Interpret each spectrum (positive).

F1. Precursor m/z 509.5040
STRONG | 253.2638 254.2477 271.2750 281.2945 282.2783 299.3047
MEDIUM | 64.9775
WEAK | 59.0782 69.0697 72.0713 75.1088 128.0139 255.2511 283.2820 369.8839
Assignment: Likely formula C32H64N2O2 ([M+H]+, ion C32H65N2O2+). Likely class: Fatty Acyls. (p = 0.92). tR 7.3 min.
Peaks: m/z 69.0697 C5H9+; m/z 253.2638 C16H33N2+; m/z 254.2477 C16H32NO+; m/z 271.2750 C16H35N2O+; m/z 281.2945 C18H37N2+; m/z 282.2783 C18H36NO+; m/z 299.3047 C18H39N2O+
Possible structures for C32H64N2O2 [M+H]+ (probability): N-[2-(tetradecanoylamino)ethyl]hexadecanamide, CCCCCCCCCCCCCCCC(=O)NCCNC(=O)CCCCCCCCCCCCC, p=0.50; other, p=0.50

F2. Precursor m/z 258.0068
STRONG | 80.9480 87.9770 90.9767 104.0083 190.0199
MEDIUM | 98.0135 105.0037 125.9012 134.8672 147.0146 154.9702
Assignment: No annotation. tR 7.1 min.

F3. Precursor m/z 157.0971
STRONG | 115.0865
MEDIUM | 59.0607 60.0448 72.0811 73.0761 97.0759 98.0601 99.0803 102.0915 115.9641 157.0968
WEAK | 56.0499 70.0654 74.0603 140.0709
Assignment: Likely formula C7H12N2O2 ([M+H]+, ion C7H13N2O2+). (p = 0.87). tR 7.0 min.
Peaks: m/z 59.0607 C2H7N2+ loss of C5H6O2; m/z 60.0448 C2H6NO+ loss of C5H7NO; m/z 70.0654 C4H8N+ loss of C3H5NO2; m/z 72.0811 C4H10N+ loss of C3H3NO2; m/z 73.0761 C3H9N2+ loss of C4H4O2; m/z 97.0759 C5H9N2+ loss of C2H4O2; m/z 98.0601 C5H8NO+ loss of C2H5NO; m/z 99.0803 C6H11O+ loss of CH2N2O; m/z 102.0915 C5H12NO+ loss of C2HNO; m/z 115.0865 C5H11N2O+ loss of C2H2O; m/z 157.0968 C7H13N2O2+ (precursor)

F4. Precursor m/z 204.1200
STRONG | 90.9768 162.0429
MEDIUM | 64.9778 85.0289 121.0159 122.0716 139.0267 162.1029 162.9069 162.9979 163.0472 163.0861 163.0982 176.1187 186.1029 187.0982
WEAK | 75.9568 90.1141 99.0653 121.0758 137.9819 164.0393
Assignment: Unknown. tR 7.1 min.

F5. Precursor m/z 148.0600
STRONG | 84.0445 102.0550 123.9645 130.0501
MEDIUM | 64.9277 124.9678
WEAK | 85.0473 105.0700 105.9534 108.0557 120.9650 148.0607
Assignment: glutamic acid, NC(CCC(=O)O)C(=O)O; C5H9NO4, [M+H]+. No standard was run. Likely class: Carboxylic acids and derivatives. (p = 0.95). tR 6.4 min.
Peaks: m/z 84.0445 C4H6NO+ loss of CH2O2 + H2O; m/z 102.0550 C4H8NO2+ loss of CH2O2; m/z 130.0501 C5H8NO3+ loss of H2O; m/z 148.0607 C5H10NO4+ (precursor)
Possible structures for C5H9NO4 [M+H]+ (probability): glutamic acid, NC(CCC(=O)O)C(=O)O, p=0.95; other, p=0.05

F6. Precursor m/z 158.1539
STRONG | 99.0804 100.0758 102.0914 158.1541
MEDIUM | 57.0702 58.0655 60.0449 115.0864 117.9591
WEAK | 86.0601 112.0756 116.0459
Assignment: Likely formula C9H19NO ([M+H]+, ion C9H20NO+). (p = 0.92). tR 6.8 min.
Peaks: m/z 57.0702 C4H9+ loss of C5H11NO; m/z 58.0655 C3H8N+ loss of C6H12O; m/z 60.0449 C2H6NO+ loss of C7H14; m/z 86.0601 C4H8NO+ loss of C5H12; m/z 99.0804 C6H11O+ loss of C3H9N; m/z 100.0758 C5H10NO+ loss of C4H10; m/z 102.0914 C5H12NO+ loss of C4H8; m/z 158.1541 C9H20NO+ (precursor)
Possible structures for C9H19NO [M+H]+ (probability): N,N-dibutylformamide, CCCCN(C=O)CCCC, p=0.08; N-heptylacetamide, CCCCCCCNC(C)=O, p=0.05; 3-methyl-N-propylpentanamide, CCCNC(=O)CC(C)CC, p=0.05; other, p=0.82

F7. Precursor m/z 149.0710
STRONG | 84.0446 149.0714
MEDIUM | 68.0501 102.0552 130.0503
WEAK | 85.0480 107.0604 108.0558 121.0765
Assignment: Composition C8H9N2O+; not identified further. (p = 0.96). tR 6.8 min.
Peaks: m/z 68.0501 C4H6N+ loss of C4H3NO; m/z 84.0446 C4H6NO+ loss of C4H3N; m/z 107.0604 C6H7N2+ loss of C2H2O; m/z 121.0765 C7H9N2+ loss of CO; m/z 149.0714 C8H9N2O+ (precursor)

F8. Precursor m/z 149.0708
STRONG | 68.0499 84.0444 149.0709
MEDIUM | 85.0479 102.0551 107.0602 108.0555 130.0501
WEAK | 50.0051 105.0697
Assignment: Composition C8H9N2O+; not identified further. (p = 0.96). tR 6.3 min.
Peaks: m/z 68.0499 C4H6N+ loss of C4H3NO; m/z 84.0444 C4H6NO+ loss of C4H3N; m/z 107.0602 C6H7N2+ loss of C2H2O; m/z 149.0709 C8H9N2O+ (precursor)

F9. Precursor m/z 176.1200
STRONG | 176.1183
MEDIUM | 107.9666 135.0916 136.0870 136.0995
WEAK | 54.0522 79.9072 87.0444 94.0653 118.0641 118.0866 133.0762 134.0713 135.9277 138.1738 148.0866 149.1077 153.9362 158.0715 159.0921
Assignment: Composition C10H14N3+; not identified further. (p = 0.90). tR 7.2 min.
Peaks: m/z 94.0653 C6H8N+ loss of C4H6N2; m/z 133.0762 C8H9N2+ loss of C2H5N; m/z 134.0713 C7H8N3+ loss of C3H6; m/z 135.0916 C8H11N2+ loss of C2H3N; m/z 136.0870 C7H10N3+ loss of C3H4; m/z 136.0995 C8H12N2+•; m/z 148.0866 C8H10N3+ loss of C2H4; m/z 149.1077 C9H13N2+ loss of HCN; m/z 159.0921 C10H11N2+ loss of NH3; m/z 176.1183 C10H14N3+ (precursor)

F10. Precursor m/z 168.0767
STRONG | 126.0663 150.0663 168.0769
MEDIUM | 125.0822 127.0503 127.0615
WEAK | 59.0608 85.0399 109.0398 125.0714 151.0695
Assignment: Likely formula C7H9N3O2 ([M+H]+, ion C7H10N3O2+). (p = 0.97). tR 6.4 min.
Peaks: m/z 126.0663 C5H8N3O+ loss of C2H2O; m/z 127.0503 C5H7N2O2+ loss of C2H3N; m/z 150.0663 C7H8N3O+ loss of H2O; m/z 168.0769 C7H10N3O2+ (precursor)
Possible structures for C7H9N3O2 [M+H]+ (probability): N-(6-methoxypyrimidin-4-yl)acetamide, COc1cc(NC(C)=O)ncn1, p=0.06; CC(=O)c1c(N)nc(C)[nH]c1=O (in silico), p=0.04; N-(2-methyl-6-oxo-1H-pyrimidin-4-yl)acetamide, CC(=O)Nc1cc(=O)[nH]c(C)n1 (in silico), p=0.03; other, p=0.87

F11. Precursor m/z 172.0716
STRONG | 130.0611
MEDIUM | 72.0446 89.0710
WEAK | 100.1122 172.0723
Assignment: Likely formula C6H9N3O3 ([M+H]+, ion C6H10N3O3+). (p = 0.98). tR 7.0 min.
Peaks: m/z 72.0446 C3H6NO+ loss of C3H4N2O2; m/z 89.0710 C3H9N2O+ loss of C3HNO2; m/z 130.0611 C4H8N3O2+ loss of C2H2O; m/z 172.0723 C6H10N3O3+ (precursor)
Possible structures for C6H9N3O3 [M+H]+ (probability): CC(=O)NC1CNC(=O)NC1=O (in silico), p=0.09; N-(4-methyl-2,5-dioxoimidazolidin-4-yl)acetamide, CC(=O)NC1(C)NC(=O)NC1=O, p=0.08; N-[(2,5-dioxoimidazolidin-4-yl)methyl]acetamide, CC(=O)NCC1NC(=O)NC1=O, p=0.07; N-(3-methyl-2,5-dioxoimidazolidin-4-yl)acetamide, CC(=O)NC1C(=O)NC(=O)N1C, p=0.05; other, p=0.71

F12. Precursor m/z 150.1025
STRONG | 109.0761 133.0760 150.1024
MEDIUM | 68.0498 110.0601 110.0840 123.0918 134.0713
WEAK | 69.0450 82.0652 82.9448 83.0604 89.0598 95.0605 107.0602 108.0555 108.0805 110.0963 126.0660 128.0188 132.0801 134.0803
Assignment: Composition C8H12N3+; not identified further. (p = 1.00). tR 7.4 min.
Peaks: m/z 68.0498 C4H6N+ loss of C4H6N2; m/z 69.0450 C3H5N2+ loss of C5H7N; m/z 83.0604 C4H7N2+ loss of C4H5N; m/z 108.0555 C5H6N3+ loss of C3H6; m/z 109.0761 C6H9N2+ loss of C2H3N; m/z 110.0963 C7H12N+ loss of CN2; m/z 123.0918 C7H11N2+ loss of HCN; m/z 133.0760 C8H9N2+ loss of NH3; m/z 134.0713 C7H8N3+ loss of CH4; m/z 150.1024 C8H12N3+ (precursor)

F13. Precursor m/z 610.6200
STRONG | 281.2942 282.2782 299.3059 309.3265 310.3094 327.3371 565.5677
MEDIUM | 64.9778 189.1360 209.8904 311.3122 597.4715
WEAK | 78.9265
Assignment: No confident match or formula. tR 7.1 min.

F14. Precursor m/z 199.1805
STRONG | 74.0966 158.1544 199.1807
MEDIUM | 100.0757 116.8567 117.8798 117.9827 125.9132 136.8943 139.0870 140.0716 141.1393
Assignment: Composition C11H23N2O+; not identified further. (p = 0.98). tR 6.2 min.
Peaks: m/z 74.0966 C4H12N+ loss of C7H11NO; m/z 100.0757 C5H10NO+ loss of C6H13N; m/z 141.1393 C8H17N2+ loss of C3H6O; m/z 158.1544 C9H20NO+ loss of C2H3N; m/z 199.1807 C11H23N2O+ (precursor)

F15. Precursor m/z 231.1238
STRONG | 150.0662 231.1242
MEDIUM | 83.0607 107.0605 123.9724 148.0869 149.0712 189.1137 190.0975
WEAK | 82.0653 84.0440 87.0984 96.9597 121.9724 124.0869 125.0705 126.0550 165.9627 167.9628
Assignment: Likely formula C12H14N4O ([M+H]+, ion C12H15N4O+). (p = 0.95). tR 6.5 min.
Peaks: m/z 82.0653 C5H8N+ loss of C7H7N3O; m/z 83.0607 C4H7N2+ loss of C8H8N2O; m/z 84.0440 C4H6NO+ loss of C8H9N3; m/z 107.0605 C6H7N2+ loss of C6H8N2O; m/z 124.0869 C6H10N3+ loss of C6H5NO; m/z 125.0705 C6H9N2O+ loss of C6H6N2; m/z 148.0869 C8H10N3+ loss of C4H5NO; m/z 149.0712 C8H9N2O+ loss of C4H6N2; m/z 150.0662 C7H8N3O+ loss of C5H7N; m/z 189.1137 C10H13N4+ loss of C2H2O; m/z 190.0975 C10H12N3O+ loss of C2H3N; m/z 231.1242 C12H15N4O+ (precursor)
Possible structures for C12H14N4O [M+H]+ (probability): Cc1cc(-n2c(C)nc(C)cc2=O)nc(C)n1 (in silico), p=0.06; Cc1cc(N2N=C(C3CC3)CC2=O)nc(C)n1, p=0.04; other, p=0.90

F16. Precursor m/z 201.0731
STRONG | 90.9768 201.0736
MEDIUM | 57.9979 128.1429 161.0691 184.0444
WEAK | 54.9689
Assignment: No confident match or formula. tR 7.4 min.

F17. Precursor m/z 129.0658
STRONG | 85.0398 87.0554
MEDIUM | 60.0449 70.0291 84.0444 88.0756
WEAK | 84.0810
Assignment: Composition C5H9N2O2+; not identified further. (p = 1.00). tR 6.3 min.
Peaks: m/z 60.0449 C2H6NO+ loss of C3H3NO; m/z 70.0291 C3H4NO+ loss of C2H5NO; m/z 84.0444 C4H6NO+ loss of CH3NO; m/z 85.0398 C3H5N2O+ loss of C2H4O; m/z 87.0554 C3H7N2O+ loss of C2H2O

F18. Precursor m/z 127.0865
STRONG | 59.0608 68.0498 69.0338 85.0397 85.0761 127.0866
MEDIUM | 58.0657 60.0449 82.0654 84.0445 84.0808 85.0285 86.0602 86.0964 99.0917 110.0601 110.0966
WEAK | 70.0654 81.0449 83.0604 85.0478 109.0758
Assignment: Composition C6H11N2O+; not identified further. (p = 1.00). tR 7.3 min.
Peaks: m/z 58.0657 C3H8N+ loss of C3H3NO; m/z 59.0608 C2H7N2+ loss of C4H4O; m/z 60.0449 C2H6NO+ loss of C4H5N; m/z 68.0498 C4H6N+ loss of C2H5NO; m/z 69.0338 C4H5O+ loss of C2H6N2; m/z 81.0449 C4H5N2+ loss of C2H6O; m/z 82.0654 C5H8N+ loss of CH3NO; m/z 83.0604 C4H7N2+ loss of C2H4O; m/z 84.0445 C4H6NO+ loss of C2H5N; m/z 84.0808 C5H10N+ loss of HNCO; m/z 85.0397 C3H5N2O+ loss of C3H6; m/z 85.0761 C4H9N2+ loss of C2H2O; m/z 86.0602 C4H8NO+ loss of C2H3N; m/z 99.0917 C5H11N2+ loss of CO; m/z 109.0758 C6H9N2+ loss of H2O; m/z 110.0601 C6H8NO+ loss of NH3; m/z 127.0866 C6H11N2O+ (precursor)

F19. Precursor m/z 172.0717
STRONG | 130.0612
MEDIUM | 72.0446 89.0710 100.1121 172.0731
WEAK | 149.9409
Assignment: Likely formula C6H9N3O3 ([M+H]+, ion C6H10N3O3+). (p = 0.91). tR 6.1 min.
Peaks: m/z 72.0446 C3H6NO+ loss of C3H4N2O2; m/z 89.0710 C3H9N2O+ loss of C3HNO2; m/z 130.0612 C4H8N3O2+ loss of C2H2O; m/z 172.0731 C6H10N3O3+ (precursor)
Possible structures for C6H9N3O3 [M+H]+ (probability): 1-[2-(nitromethylidene)imidazolidin-1-yl]ethanone, CC(=O)N1CCNC1=C[N+](=O)[O-], p=0.11; other, p=0.89

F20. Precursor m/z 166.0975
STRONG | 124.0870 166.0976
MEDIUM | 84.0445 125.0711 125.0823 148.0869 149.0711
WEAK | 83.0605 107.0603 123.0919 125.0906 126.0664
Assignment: Composition C8H12N3O+; not identified further. (p = 1.00). tR 6.1 min.
Peaks: m/z 83.0605 C4H7N2+ loss of C4H5NO; m/z 84.0445 C4H6NO+ loss of C4H6N2; m/z 124.0870 C6H10N3+ loss of C2H2O; m/z 125.0711 C6H9N2O+ loss of C2H3N; m/z 148.0869 C8H10N3+ loss of H2O; m/z 149.0711 C8H9N2O+ loss of NH3; m/z 166.0976 C8H12N3O+ (precursor)

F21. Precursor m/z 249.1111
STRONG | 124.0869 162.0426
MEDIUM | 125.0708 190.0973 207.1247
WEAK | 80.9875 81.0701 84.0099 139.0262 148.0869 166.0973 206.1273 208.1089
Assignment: Unassigned. tR 7.0 min.

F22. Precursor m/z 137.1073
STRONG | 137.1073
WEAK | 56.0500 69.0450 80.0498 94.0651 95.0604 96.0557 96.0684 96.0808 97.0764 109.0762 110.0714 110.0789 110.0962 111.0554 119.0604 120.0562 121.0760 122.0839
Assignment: Composition C8H13N2+; not identified further. (p = 1.00). tR 7.1 min.
Peaks: m/z 56.0500 C3H6N+ loss of C5H7N; m/z 69.0450 C3H5N2+ loss of C5H8; m/z 80.0498 C5H6N+ loss of C3H7N; m/z 94.0651 C6H8N+ loss of C2H5N; m/z 95.0604 C5H7N2+ loss of C3H6; m/z 96.0808 C6H10N+ loss of C2H3N; m/z 97.0764 C5H9N2+ loss of C3H4; m/z 109.0762 C6H9N2+ loss of C2H4; m/z 110.0962 C7H12N+ loss of HCN; m/z 121.0760 C7H9N2+ loss of CH4; m/z 122.0839 C7H10N2+•; m/z 137.1073 C8H13N2+ (precursor)

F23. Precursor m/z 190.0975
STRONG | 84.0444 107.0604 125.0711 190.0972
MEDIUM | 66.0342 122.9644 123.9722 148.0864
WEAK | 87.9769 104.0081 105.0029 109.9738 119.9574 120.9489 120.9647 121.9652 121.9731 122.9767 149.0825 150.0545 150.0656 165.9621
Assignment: Likely formula C10H11N3O ([M+H]+, ion C10H12N3O+). (p = 0.91). tR 6.4 min.
Peaks: m/z 66.0342 C4H4N+ loss of C6H8N2O; m/z 84.0444 C4H6NO+ loss of C6H6N2; m/z 107.0604 C6H7N2+ loss of C4H5NO; m/z 125.0711 C6H9N2O+ loss of C4H3N; m/z 148.0864 C8H10N3+ loss of C2H2O; m/z 150.0656 C7H8N3O+ loss of C3H4; m/z 190.0972 C10H12N3O+ (precursor)
Possible structures for C10H11N3O [M+H]+ (probability): Cc1cc(C)n2c(=O)cc(C)nc2n1 (in silico), p=0.20; other, p=0.80

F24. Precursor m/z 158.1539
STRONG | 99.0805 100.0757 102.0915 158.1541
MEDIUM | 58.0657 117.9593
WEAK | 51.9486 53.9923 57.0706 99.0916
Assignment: Likely formula C9H19NO ([M+H]+, ion C9H20NO+). (p = 0.93). tR 6.3 min.
Peaks: m/z 57.0706 C4H9+ loss of C5H11NO; m/z 58.0657 C3H8N+ loss of C6H12O; m/z 99.0805 C6H11O+ loss of C3H9N; m/z 100.0757 C5H10NO+ loss of C4H10; m/z 102.0915 C5H12NO+ loss of C4H8; m/z 158.1541 C9H20NO+ (precursor)
Possible structures for C9H19NO [M+H]+ (probability): N,N-dibutylformamide, CCCCN(C=O)CCCC, p=0.08; N-heptylacetamide, CCCCCCCNC(C)=O, p=0.05; 3-methyl-N-propylpentanamide, CCCNC(=O)CC(C)CC, p=0.05; other, p=0.82

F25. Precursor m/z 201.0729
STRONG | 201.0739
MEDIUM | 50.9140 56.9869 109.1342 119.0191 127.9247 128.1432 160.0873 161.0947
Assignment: Unknown. tR 7.0 min.

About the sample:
Source given for the study: environmental samples
Acquired on: Q Exactive
Preparation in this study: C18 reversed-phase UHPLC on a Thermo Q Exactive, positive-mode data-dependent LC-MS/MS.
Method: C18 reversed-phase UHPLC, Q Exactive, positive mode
Dataset: EMP 500 Metabolomics
Keywords: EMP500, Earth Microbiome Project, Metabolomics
